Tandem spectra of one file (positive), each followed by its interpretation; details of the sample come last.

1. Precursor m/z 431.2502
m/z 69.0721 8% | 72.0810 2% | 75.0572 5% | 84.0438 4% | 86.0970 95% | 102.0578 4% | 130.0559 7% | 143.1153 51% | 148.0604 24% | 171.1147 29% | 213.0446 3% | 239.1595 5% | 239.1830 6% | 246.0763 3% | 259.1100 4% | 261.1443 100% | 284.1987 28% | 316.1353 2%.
Ion C19H35N4O7+, likely [M+H]+ of C19H34N4O7; structure open. Observed at 7.3 min.
Peak formulas, by exact mass: 84.0438: C4H6NO+ | 86.0970: C5H12N+ | 148.0604: C5H10NO4+ | 239.1595: C9H23N2O5+ | 261.1443: C11H21N2O5+
Chance of each structure for C19H34N4O7 [M+H]+: CCC(C)C(NC(=O)CN)C(=O)NC(C(=O)NC(CCC(=O)O)C(=O)O)C(C)CC (in silico) (0.08) | CCC(C)C(NC(=O)CN)C(=O)NC(CC(C)C)C(=O)NC(CCC(=O)O)C(=O)O (in silico) (0.04) | CC(C)CC(N)C(=O)NCC(=O)NC(CC(C)C)C(=O)NC(CCC(=O)O)C(=O)O (0.04) | not listed (0.84)

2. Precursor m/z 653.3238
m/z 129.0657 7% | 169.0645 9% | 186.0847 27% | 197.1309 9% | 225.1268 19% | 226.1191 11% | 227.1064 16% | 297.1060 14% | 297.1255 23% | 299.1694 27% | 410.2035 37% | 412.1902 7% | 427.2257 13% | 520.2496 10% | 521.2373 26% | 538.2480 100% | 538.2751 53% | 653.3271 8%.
Unassigned. Observed at 7.4 min.

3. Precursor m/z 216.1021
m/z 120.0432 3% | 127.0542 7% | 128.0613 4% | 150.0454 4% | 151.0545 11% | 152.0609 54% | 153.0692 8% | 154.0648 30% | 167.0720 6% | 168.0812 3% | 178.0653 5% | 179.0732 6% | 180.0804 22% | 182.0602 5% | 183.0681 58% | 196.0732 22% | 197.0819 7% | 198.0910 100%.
Ion C13H14NO2+, likely [M+H]+ of C13H13NO2; structure open. Observed at 7.4 min.
Peak formulas, by exact mass: 127.0542: C10H7+ loss of C3H7NO2 | 151.0545: C12H7+ loss of CH7NO2 | 153.0692: C12H9+ loss of CH5NO2 | 154.0648: C11H8N+ loss of C2H6O2 | 180.0804: C13H10N+ loss of 2 H2O | 182.0602: C12H8NO+ loss of CH6O | 183.0681: C12H9NO+• | 198.0910: C13H12NO+ loss of H2O

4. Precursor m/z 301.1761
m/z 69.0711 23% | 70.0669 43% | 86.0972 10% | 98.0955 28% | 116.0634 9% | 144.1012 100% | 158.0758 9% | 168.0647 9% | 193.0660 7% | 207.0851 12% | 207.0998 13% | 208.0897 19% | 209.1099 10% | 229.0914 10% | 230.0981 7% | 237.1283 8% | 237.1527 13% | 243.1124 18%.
Ion formula C14H25N2O5+; adduct and structure open. This ion alone may not settle the call. Observed at 7.4 min.
Peak formulas, by exact mass: 69.0711: C5H9+ | 86.0972: C5H12N+ | 98.0955: C6H12N+ | 144.1012: C7H14NO2+ | 168.0647: C8H10NO3+

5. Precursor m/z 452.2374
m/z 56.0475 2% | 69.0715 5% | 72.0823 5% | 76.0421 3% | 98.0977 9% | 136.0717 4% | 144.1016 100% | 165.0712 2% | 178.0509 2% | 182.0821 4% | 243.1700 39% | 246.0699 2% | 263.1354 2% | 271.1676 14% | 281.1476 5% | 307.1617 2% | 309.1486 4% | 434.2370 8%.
Ion C22H34N3O7+, likely [M+H]+ of C22H33N3O7; structure open. Likely class: Carboxylic acids and derivatives. Observed at 7.4 min.
Peak formulas, by exact mass: 136.0717: C3H10N3O3+ | 144.1016: C7H14NO2+ | 243.1700: C12H23N2O3+

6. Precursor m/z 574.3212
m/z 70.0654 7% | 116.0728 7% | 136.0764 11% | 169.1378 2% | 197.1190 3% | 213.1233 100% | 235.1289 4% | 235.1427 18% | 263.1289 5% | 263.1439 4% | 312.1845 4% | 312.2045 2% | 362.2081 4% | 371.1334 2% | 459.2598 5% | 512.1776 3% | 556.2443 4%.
Ion C29H44N5O7+, likely [M+H]+ of C29H43N5O7; structure open. Likely class: Polypeptides. Observed at 7.4 min.
Peak formulas, by exact mass: 70.0654: C4H8N+ | 136.0764: C8H10NO+ | 213.1233: C10H17N2O3+ | 235.1289: C9H19N2O5+ | 263.1439: C19H19O+ | 459.2598: C24H35N4O5+

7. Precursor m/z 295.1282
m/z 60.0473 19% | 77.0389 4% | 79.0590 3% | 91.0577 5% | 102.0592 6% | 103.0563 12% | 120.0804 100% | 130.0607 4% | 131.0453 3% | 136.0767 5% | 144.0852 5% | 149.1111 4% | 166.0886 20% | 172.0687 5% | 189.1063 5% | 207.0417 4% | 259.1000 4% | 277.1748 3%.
Ion C14H19N2O5+, likely [M+H]+ of C14H18N2O5; structure open. Likely class: Carboxylic acids and derivatives. Observed at 7.4 min.
Peak formulas, by exact mass: 120.0804: C8H10N+ | 136.0767: C8H10NO+ | 207.0417: C9H7N2O4+ loss of C5H12O
Chance of each structure for C14H18N2O5 [M+H]+: Glutamylphenylalanine, NC(CCC(=O)NC(Cc1ccccc1)C(=O)O)C(=O)O (0.23) | CC(=O)NC(CO)C(=O)NC(Cc1ccccc1)C(=O)O (0.13) | not listed (0.64)

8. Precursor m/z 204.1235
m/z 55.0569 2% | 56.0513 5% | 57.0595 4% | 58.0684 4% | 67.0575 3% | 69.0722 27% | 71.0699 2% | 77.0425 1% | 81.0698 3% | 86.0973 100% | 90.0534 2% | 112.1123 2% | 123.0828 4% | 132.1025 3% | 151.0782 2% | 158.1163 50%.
Not annotated. Observed at 7.5 min.

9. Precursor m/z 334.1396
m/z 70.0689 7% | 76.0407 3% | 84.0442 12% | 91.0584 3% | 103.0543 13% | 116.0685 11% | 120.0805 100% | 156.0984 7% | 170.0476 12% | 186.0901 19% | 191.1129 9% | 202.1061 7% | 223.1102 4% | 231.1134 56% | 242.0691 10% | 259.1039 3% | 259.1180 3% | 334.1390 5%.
Ion formula C16H20N3O5+; adduct and structure open. Observed at 7.5 min.
Peak formulas, by exact mass: 84.0442: C4H6NO+ | 103.0543: C8H7+ | 120.0805: C8H10N+ | 170.0476: C10H6N2O+• | 231.1134: C13H15N2O2+ | 334.1390: precursor

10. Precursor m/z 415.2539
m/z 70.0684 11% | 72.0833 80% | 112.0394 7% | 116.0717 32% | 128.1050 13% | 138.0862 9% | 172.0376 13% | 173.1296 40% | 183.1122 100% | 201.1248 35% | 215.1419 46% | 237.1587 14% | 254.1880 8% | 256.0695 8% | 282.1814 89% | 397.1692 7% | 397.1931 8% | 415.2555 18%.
Ion C19H35N4O6+, likely [M+H]+ of C19H34N4O6; structure open. Observed at 7.5 min.
Peak formulas, by exact mass: 112.0394: C5H6NO2+ | 116.0717: C5H10NO2+ | 173.1296: C8H17N2O2+ | 183.1122: C9H15N2O2+ | 201.1248: C9H17N2O3+ | 237.1587: C13H21N2O2+ | 282.1814: C14H24N3O3+ | 415.2555: precursor
Chance of each structure for C19H34N4O6 [M+H]+: CC(C)C(N)C(=O)NC(C(=O)NC(C(=O)N1CCCC1C(=O)O)C(C)C)C(C)O (in silico) (0.10) | not listed (0.90)

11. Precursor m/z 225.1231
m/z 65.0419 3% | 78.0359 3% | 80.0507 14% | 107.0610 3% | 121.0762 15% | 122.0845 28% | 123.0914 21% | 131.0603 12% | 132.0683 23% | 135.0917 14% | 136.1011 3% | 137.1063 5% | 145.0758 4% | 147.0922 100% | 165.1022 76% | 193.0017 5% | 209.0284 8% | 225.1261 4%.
Ion C11H17N2O3+, likely [M+H]+ of C11H16N2O3; structure open. Likely class: Diazines. Observed at 7.5 min.
Peak formulas, by exact mass: 80.0507: C5H6N+ | 121.0762: C7H9N2+ | 122.0845: C7H10N2+• | 123.0914: C7H11N2+ | 131.0603: C8H7N2+ loss of C3H10O3 | 132.0683: C8H8N2+• | 135.0917: C8H11N2+ loss of C3H6O3 | 147.0922: C9H11N2+ loss of C2H6O3 | 165.1022: C9H13N2O+ loss of C2H4O2 | 225.1261: precursor

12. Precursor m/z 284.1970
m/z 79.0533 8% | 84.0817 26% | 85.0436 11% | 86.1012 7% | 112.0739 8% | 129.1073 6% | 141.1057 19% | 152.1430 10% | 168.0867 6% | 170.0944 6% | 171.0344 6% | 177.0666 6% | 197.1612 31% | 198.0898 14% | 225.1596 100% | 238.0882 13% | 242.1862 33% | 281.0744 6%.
Ion formula C14H26N3O3+; adduct and structure open. This ion alone may not settle the call. Observed at 7.6 min.
Peak formulas, by exact mass: 79.0533: C6H7+ | 84.0817: C5H10N+ | 152.1430: C10H18N+ | 225.1596: C12H21N2O2+ loss of C2H5NO | 242.1862: C12H24N3O2+ loss of C2H2O

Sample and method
Source given for the study: vinegar
Acquired on: Agilent 5977B,  TripleTOF5600
Material: commercial vinegar
Data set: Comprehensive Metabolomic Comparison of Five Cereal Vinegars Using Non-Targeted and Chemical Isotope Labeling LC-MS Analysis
Tags: GC-MS, LC-MS
Repository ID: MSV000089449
